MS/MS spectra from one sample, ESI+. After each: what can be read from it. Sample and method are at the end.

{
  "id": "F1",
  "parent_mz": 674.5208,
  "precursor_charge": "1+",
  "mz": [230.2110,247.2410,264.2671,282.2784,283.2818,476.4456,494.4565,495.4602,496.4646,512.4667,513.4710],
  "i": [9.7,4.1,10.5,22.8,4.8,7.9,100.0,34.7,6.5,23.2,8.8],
  "ion": ["C13H28NO2+","C18H31+","C18H34N+","C18H36NO+","","C31H58NO2+","C31H60NO3+","","","C31H62NO4+",""]
}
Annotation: Ion C37H72NO9+, likely [M+H]+ of C37H71NO9; structure open. Class: Sphingolipids. It comes off at 557 s.

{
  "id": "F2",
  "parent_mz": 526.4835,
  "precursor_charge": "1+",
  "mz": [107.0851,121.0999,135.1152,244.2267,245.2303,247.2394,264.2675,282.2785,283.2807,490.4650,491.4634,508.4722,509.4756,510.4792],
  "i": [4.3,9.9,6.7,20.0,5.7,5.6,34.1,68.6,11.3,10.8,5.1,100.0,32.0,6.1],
  "ion": ["C8H11+","C9H13+","C10H15+","C14H30NO2+","","C18H31+","C18H34N+","C18H36NO+","","","","C32H62NO3+","",""]
}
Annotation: The ion is C32H64NO4+. Class: Sphingolipids. It comes off at 574 s.

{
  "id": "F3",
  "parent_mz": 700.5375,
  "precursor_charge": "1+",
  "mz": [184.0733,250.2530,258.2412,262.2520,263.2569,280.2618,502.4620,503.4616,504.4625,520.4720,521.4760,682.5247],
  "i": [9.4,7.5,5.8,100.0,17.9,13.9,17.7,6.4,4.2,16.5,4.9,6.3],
  "ion": ["C12H10NO+","C17H32N+","C15H32NO2+","C18H32N+","","C18H34NO+","C33H60NO2+","","C29H62NO5+","C33H62NO3+","","C39H72NO8+"]
}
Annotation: Lipid HexCer 33:2;O3 (C39H73NO9, [M+H]+); chains and positions are not fixed. It comes off at 581 s.

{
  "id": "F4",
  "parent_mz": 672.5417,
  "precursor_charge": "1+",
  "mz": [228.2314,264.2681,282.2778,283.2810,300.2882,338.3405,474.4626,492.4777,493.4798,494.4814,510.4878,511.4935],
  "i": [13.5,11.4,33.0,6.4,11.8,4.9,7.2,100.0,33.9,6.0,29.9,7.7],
  "ion": ["C14H30NO+","C18H34N+","C18H36NO+","","C18H38NO2+","C22H44NO+","C32H60NO+","C32H62NO2+","","","C32H64NO3+",""]
}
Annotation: Ion C38H74NO8+, likely [M+H]+ of C38H73NO8; structure open. Class: Sphingolipids. It comes off at 584 s.

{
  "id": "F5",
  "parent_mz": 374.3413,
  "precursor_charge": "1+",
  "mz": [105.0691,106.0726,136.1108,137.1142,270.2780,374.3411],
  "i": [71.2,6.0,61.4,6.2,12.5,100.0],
  "ion": ["C8H9+","","C9H14N+","","C17H36NO+","precursor"]
}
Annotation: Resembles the [M+H]+ spectrum of C16 0 N-Acyl 2-phenylethylamine (CCCCCCCCCCCCCCCC(=O)NCCc1ccccc1, m/z 360.3261); the precursor differs by +CH2. 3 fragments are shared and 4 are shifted. So [M+H]+ of C25H43NO. Likely change: one more CH2 (methylated form or homolog). It comes off at 592 s.

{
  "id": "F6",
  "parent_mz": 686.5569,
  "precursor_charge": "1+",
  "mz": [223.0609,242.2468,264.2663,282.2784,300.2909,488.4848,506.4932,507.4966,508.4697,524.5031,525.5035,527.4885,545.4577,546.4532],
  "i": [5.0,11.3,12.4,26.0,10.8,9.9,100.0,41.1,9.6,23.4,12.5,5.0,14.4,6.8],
  "ion": ["","C15H32NO+","C18H34N+","C18H36NO+","","","C33H64NO2+","","C32H62NO3+","C33H66NO3+","C37H65O+","","",""]
}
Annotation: Ion C39H76NO8+, likely [M+H]+ of C39H75NO8; structure open. It comes off at 601 s.

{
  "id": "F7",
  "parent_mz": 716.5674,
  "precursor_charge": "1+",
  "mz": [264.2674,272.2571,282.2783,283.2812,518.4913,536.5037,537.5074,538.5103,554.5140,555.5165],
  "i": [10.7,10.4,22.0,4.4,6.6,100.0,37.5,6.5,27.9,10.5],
  "ion": ["C18H34N+","C16H34NO2+","C18H36NO+","","C34H64NO2+","C34H66NO3+","","","C34H68NO4+",""]
}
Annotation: The ion is C40H78NO9+. Class: Sphingolipids. It comes off at 605 s.

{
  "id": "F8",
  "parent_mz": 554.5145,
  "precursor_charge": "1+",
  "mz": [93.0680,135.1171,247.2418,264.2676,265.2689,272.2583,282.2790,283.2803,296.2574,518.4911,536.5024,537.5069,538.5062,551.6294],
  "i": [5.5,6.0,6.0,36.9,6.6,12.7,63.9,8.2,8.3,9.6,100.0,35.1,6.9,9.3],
  "ion": ["C7H9+","C10H15+","C18H31+","C18H34N+","","C16H34NO2+","C18H36NO+","","C18H34NO2+","C34H64NO2+","C34H66NO3+","","",""]
}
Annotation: The ion is C34H68NO4+. Class: Sphingolipids. Co-elutes with F7, which gives this ion as a fragment: possibly formed in the source. It comes off at 607 s.

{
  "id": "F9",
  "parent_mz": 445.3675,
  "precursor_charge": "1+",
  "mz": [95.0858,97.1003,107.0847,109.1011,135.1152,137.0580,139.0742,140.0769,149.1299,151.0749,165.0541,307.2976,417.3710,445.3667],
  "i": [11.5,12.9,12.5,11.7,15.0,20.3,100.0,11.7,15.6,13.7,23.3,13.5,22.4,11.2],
  "ion": ["C7H11+","C7H13+","C8H11+","C8H13+","C10H15+","C8H9O2+","C8H11O2+","","","C9H11O2+","C9H9O3+","C21H39O+","C28H49O2+","precursor"]
}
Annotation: The ion is C29H49O3+. It comes off at 623 s.
Possible structures for C29H48O3 [M+H]+ (probability): Cc1c(C)c2c(c(C=O)c1O)CCC(C)(CCCC(C)CCCC(C)CCCC(C)C)O2, p=0.08; CC(=CCC1=C(C)C(=O)C2(C)OC2(C)C1=O)CCCC(C)CCCC(C)CCCC(C)C, p=0.04; other, p=0.88

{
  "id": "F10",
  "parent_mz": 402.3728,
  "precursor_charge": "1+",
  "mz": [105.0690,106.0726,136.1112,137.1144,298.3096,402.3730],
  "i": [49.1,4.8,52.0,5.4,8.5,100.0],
  "ion": ["C8H9+","","C9H14N+","","C19H40NO+","precursor"]
}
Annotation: Ion C27H48NO+, likely [M+H]+ of C27H47NO; structure open. It comes off at 624 s.
Possible structures for C27H47NO [M+H]+ (probability): CCCCCCCCCCCCCCCCCC(=O)N(C)CCc1ccccc1 (in silico), p=0.22; other, p=0.78

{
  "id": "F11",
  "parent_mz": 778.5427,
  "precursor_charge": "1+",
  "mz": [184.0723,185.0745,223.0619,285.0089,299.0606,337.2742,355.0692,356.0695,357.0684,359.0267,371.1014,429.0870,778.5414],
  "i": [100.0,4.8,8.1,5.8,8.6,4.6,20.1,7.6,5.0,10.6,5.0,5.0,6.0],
  "ion": ["C5H15NO4P+","","","","","","C19H16O5P+","","","","","","precursor"]
}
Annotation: Ion C44H77NO8P+, likely [M+H]+ of C44H76NO8P; structure open. Class: Glycerophospholipids. It comes off at 628 s.

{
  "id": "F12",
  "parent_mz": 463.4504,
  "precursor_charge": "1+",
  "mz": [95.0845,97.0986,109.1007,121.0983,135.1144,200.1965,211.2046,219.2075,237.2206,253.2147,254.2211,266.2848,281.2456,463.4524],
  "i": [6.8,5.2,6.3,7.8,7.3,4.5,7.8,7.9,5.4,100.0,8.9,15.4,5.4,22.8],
  "ion": ["C7H11+","","C8H13+","","","","C14H27O+","C16H27+","C16H29O+","C16H29O2+","","","C18H33O2+","precursor"]
}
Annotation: The ion is C31H59O2+. This ion alone may not settle the call. It comes off at 632 s.

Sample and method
Source given for the study: food metagenome
MS platform: maXis
Sample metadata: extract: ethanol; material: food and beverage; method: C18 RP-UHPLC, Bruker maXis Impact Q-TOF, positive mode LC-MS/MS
Project: Global Foodomics dataset 3500
